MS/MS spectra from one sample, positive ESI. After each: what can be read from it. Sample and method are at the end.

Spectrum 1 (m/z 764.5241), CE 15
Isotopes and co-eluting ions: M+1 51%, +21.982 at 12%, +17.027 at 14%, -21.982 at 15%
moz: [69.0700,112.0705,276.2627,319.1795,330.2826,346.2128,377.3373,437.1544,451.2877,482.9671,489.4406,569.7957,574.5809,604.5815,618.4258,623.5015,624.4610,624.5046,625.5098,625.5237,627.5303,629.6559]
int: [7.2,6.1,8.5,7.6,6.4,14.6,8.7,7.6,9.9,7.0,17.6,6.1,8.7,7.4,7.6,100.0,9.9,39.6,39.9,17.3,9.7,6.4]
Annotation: Level 3: PE 38:6 | C43H74NO8P | [M+H]+. Sum composition; the individual chains are not resolved. Retention 286 s.
Assigned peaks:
  69.0700 C5H9+
  346.2128 C17H33NO4P+
  489.4406 C29H62O3P+
  618.4258 C36H61NO5P+
  625.5237 C41H69O4+

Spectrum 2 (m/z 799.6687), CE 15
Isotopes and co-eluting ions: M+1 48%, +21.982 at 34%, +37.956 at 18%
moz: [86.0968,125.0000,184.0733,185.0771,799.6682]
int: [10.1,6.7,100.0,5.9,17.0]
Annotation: Composition C46H92N2O6P+; not identified further. Confidence 1.00. Retention 599 s.
Assigned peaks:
  86.0968 C5H12N+
  125.0000 C2H6O4P+
  184.0733 C5H15NO4P+
  799.6682 C46H92N2O6P+ (precursor)

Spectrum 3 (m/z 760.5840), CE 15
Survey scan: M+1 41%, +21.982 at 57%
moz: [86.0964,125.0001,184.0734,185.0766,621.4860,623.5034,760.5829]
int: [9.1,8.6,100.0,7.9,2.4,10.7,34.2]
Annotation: PC 34:1, C42H82NO8P, [M+H]+; phosphatidylcholine by its class-specific fragments. Only the total of carbons and double bonds is known. Retention 410 s.
Assigned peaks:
  86.0964 C5H12N+
  125.0001 C2H6O4P+
  184.0734 C5H15NO4P+
  760.5829 C42H83NO8P+ (precursor)

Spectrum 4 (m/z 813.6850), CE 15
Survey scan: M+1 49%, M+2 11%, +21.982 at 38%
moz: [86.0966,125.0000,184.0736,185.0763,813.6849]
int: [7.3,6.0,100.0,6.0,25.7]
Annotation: SM 42:2;O2, C47H93N2O6P, [M+H]+; sphingomyelin by its class-specific fragments. Retention 620 s.
Assigned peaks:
  86.0966 C5H12N+
  125.0000 C2H6O4P+
  184.0736 C5H15NO4P+
  813.6849 C47H94N2O6P+ (precursor)

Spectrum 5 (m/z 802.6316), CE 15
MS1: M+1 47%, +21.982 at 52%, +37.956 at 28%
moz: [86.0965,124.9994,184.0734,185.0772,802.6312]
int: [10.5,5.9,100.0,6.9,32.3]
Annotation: Fragments are those of a phosphatidylcholine. Mass fits PC 37:1, C45H88NO8P, as [M+H]+. Retention 603 s.
Assigned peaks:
  86.0965 C5H12N+
  124.9994 C2H6O4P+
  184.0734 C5H15NO4P+
  802.6312 C45H89NO8P+ (precursor)

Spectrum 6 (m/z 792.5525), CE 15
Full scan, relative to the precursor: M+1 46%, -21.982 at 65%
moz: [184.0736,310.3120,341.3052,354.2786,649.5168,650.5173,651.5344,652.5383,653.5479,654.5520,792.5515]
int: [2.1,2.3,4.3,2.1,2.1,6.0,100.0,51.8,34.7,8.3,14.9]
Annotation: phosphatidylethanolamine; PE 40:6; C45H78NO8P; [M+H]+. Retention 494 s.
Assigned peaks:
  341.3052 C21H41O3+
  651.5344 C43H71O4+
  652.5383 C39H75NO4P+
  792.5515 C45H79NO8P+ (precursor)

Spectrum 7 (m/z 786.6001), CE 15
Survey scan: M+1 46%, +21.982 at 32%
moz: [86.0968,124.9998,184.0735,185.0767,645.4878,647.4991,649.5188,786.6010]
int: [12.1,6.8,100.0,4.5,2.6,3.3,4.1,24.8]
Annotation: phosphatidylcholine; PC 36:2; C44H84NO8P; [M+H]+. Retention 426 s.
Assigned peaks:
  86.0968 C5H12N+
  124.9998 C2H6O4P+
  184.0735 C5H15NO4P+
  786.6010 C44H85NO8P+ (precursor)

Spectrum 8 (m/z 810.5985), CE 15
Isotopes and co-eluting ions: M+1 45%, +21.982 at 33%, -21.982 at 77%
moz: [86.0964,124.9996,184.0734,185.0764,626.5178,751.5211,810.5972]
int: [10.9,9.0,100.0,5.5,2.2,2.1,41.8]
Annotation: C46H85NO8P+; most likely C46H84NO8P as [M+H]+. No structure assigned. Confidence 0.93. Retention 397 s.
Assigned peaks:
  86.0964 C5H12N+
  124.9996 C2H6O4P+
  184.0734 C5H15NO4P+
  810.5972 C46H85NO8P+ (precursor)

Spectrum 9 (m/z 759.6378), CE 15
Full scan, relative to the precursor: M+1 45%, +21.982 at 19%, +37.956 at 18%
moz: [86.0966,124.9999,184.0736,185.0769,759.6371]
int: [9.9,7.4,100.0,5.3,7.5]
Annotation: sphingomyelin; SM 38:1;O2; C43H87N2O6P; [M+H]+. Retention 570 s.
Assigned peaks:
  86.0966 C5H12N+
  124.9999 C2H6O4P+
  184.0736 C5H15NO4P+
  759.6371 C43H88N2O6P+ (precursor)

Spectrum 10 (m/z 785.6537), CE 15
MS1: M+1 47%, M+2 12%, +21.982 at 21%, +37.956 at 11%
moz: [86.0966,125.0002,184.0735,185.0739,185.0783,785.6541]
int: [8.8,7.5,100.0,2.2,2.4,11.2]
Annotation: [M+H]+ of SM 40:2;O2, C45H89N2O6P (rule-based lipid annotation). Retention 582 s.
Assigned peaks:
  86.0966 C5H12N+
  125.0002 C2H6O4P+
  184.0735 C5H15NO4P+
  785.6541 C45H90N2O6P+ (precursor)

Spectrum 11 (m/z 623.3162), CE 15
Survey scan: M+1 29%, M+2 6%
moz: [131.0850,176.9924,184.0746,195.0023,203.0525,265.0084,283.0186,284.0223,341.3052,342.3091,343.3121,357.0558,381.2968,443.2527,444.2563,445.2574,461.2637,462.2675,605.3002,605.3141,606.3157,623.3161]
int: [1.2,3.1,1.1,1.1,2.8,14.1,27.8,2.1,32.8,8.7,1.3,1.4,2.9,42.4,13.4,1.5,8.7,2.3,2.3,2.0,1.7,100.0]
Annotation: [M+Na]+ of LPI 18:0, C27H53O12P. Confidence 0.91. Retention 536 s.
Assigned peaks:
  176.9924 C3H7NaO5P+
  203.0525 C6H12NaO6+
  283.0186 C6H13NaO9P+
  341.3052 C21H41O3+
  443.2527 C21H41NaO6P+
  461.2637 C21H43NaO7P+
  623.3161 C27H53NaO12P+ (precursor)

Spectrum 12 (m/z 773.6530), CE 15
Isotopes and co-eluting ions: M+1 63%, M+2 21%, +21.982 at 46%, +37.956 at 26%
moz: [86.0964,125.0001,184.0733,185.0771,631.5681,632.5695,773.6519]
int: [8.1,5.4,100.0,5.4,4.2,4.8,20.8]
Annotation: Lipid: SM 39:1;O2 (C44H89N2O6P, [M+H]+). Retention 608 s.
Assigned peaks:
  86.0964 C5H12N+
  125.0001 C2H6O4P+
  184.0733 C5H15NO4P+
  773.6519 C44H90N2O6P+ (precursor)

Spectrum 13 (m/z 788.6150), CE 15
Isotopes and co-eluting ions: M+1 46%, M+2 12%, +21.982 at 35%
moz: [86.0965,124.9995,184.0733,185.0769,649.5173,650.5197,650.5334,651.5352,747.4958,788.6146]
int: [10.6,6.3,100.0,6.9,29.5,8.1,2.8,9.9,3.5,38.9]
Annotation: [M+H]+ of PC 36:1, C44H86NO8P (rule-based lipid annotation). Sum composition; the individual chains are not resolved. Retention 506 s.
Assigned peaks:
  86.0965 C5H12N+
  124.9995 C2H6O4P+
  184.0733 C5H15NO4P+
  649.5173 C36H74O7P+
  788.6146 C44H87NO8P+ (precursor)

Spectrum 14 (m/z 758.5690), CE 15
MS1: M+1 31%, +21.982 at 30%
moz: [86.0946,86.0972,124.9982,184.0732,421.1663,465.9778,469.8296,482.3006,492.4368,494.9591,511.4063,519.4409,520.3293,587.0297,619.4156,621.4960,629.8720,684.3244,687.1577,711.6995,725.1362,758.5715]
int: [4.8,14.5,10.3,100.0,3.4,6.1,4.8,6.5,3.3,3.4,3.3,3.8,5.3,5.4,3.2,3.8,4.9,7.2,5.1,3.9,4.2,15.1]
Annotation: [M+H]+ of PC 34:2, C42H80NO8P (rule-based lipid annotation). Retention 270 s.
Assigned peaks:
  86.0972 C5H12N+
  184.0732 C5H15NO4P+
  758.5715 C42H81NO8P+ (precursor)

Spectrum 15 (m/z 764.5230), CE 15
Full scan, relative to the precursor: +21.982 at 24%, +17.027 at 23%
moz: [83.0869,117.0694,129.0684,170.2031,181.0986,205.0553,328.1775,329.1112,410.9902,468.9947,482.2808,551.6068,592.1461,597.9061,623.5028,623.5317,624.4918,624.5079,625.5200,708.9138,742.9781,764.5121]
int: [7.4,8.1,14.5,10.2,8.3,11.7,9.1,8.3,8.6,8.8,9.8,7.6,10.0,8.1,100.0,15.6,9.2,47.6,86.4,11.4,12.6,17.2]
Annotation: [M+H]+ of PE 38:6, C43H74NO8P (rule-based lipid annotation). Retention 318 s.
Assigned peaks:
  83.0869 C6H11+
  117.0694 C9H9+
  181.0986 C7H18O3P+
  623.5028 C41H67O4+
  625.5200 C41H69O4+

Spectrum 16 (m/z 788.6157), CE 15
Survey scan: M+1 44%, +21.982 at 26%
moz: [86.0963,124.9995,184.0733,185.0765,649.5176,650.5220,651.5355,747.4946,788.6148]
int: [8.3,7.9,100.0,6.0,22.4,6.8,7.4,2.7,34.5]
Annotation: Lipid: PC 36:1 (C44H86NO8P, [M+H]+). Retention 531 s.
Assigned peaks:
  86.0963 C5H12N+
  124.9995 C2H6O4P+
  184.0733 C5H15NO4P+
  649.5176 C36H74O7P+
  788.6148 C44H87NO8P+ (precursor)

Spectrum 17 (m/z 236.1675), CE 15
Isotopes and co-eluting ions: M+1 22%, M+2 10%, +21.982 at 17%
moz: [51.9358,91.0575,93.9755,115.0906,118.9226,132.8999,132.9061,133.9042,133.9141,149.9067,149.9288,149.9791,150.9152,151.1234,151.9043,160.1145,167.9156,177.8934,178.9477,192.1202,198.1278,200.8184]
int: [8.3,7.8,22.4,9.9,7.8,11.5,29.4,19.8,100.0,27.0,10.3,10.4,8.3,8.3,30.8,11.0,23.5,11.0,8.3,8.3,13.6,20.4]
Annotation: Unknown. Retention 323 s.

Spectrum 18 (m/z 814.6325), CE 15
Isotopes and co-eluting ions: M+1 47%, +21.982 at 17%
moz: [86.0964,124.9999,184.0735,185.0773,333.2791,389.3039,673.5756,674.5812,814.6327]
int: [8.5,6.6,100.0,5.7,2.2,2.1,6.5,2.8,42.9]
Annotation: Level 3: PC 38:2 | C46H88NO8P | [M+H]+. Retention 559 s.
Assigned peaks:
  86.0964 C5H12N+
  124.9999 C2H6O4P+
  184.0735 C5H15NO4P+
  673.5756 C43H77O5+
  814.6327 C46H89NO8P+ (precursor)

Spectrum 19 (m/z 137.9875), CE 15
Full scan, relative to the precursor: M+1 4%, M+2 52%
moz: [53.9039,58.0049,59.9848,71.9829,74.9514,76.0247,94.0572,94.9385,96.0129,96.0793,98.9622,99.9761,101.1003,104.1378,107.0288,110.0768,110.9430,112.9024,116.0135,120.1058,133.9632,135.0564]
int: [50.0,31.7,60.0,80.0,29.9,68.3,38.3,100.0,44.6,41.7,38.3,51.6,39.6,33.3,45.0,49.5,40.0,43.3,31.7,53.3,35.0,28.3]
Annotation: Unassigned. Retention 289 s.

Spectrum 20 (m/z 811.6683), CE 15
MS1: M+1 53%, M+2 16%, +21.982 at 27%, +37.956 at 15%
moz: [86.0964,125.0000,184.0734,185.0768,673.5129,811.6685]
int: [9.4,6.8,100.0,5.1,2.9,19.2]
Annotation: Level 3: SM 42:3;O2 | C47H91N2O6P | [M+H]+. Retention 592 s.
Assigned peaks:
  86.0964 C5H12N+
  125.0000 C2H6O4P+
  184.0734 C5H15NO4P+
  811.6685 C47H92N2O6P+ (precursor)

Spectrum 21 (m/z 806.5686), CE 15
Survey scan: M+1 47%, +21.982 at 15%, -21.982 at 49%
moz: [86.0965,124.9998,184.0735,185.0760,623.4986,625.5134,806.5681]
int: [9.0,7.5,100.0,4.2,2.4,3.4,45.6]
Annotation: Fragments are those of a phosphatidylcholine. Mass fits PC 38:6, C46H80NO8P, as [M+H]+. Retention 388 s.
Assigned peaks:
  86.0965 C5H12N+
  124.9998 C2H6O4P+
  184.0735 C5H15NO4P+
  806.5681 C46H81NO8P+ (precursor)

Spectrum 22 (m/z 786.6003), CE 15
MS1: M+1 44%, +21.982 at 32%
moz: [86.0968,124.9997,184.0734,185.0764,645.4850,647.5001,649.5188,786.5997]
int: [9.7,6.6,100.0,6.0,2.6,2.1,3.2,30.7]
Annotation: phosphatidylcholine; PC 36:2; C44H84NO8P; [M+H]+. Only the total of carbons and double bonds is known. Retention 402 s.
Assigned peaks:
  86.0968 C5H12N+
  124.9997 C2H6O4P+
  184.0734 C5H15NO4P+
  786.5997 C44H85NO8P+ (precursor)

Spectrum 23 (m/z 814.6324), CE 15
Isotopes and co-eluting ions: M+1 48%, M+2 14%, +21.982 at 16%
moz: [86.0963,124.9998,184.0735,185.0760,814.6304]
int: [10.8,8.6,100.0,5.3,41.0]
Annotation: PC 38:2, C46H88NO8P, [M+H]+; phosphatidylcholine by its class-specific fragments. Retention 529 s.
Assigned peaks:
  86.0963 C5H12N+
  124.9998 C2H6O4P+
  184.0735 C5H15NO4P+
  814.6304 C46H89NO8P+ (precursor)

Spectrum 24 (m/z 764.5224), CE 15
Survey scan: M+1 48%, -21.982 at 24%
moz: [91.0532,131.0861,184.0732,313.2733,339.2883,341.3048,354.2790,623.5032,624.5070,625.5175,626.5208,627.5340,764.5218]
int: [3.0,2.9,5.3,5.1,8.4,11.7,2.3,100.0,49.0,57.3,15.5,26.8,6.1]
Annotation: Composition C43H75NO8P+; not identified further. Confidence 0.99. Retention 532 s.
Assigned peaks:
  184.0732 C5H15NO4P+
  313.2733 C19H37O3+
  339.2883 C21H39O3+
  341.3048 C21H41O3+
  623.5032 C41H67O4+
  625.5175 C41H69O4+
  627.5340 C41H71O4+
  764.5218 C43H75NO8P+ (precursor)

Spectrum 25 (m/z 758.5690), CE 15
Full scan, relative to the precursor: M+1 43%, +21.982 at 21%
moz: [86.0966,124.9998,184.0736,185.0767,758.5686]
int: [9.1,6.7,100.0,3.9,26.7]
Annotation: [M+H]+ of PC 34:2, C42H80NO8P. Confidence 0.99. Retention 387 s.
Assigned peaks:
  86.0966 C5H12N+
  124.9998 C2H6O4P+
  184.0736 C5H15NO4P+
  758.5686 C42H81NO8P+ (precursor)

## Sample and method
Acquired on: Waters SYNAPT G2-S
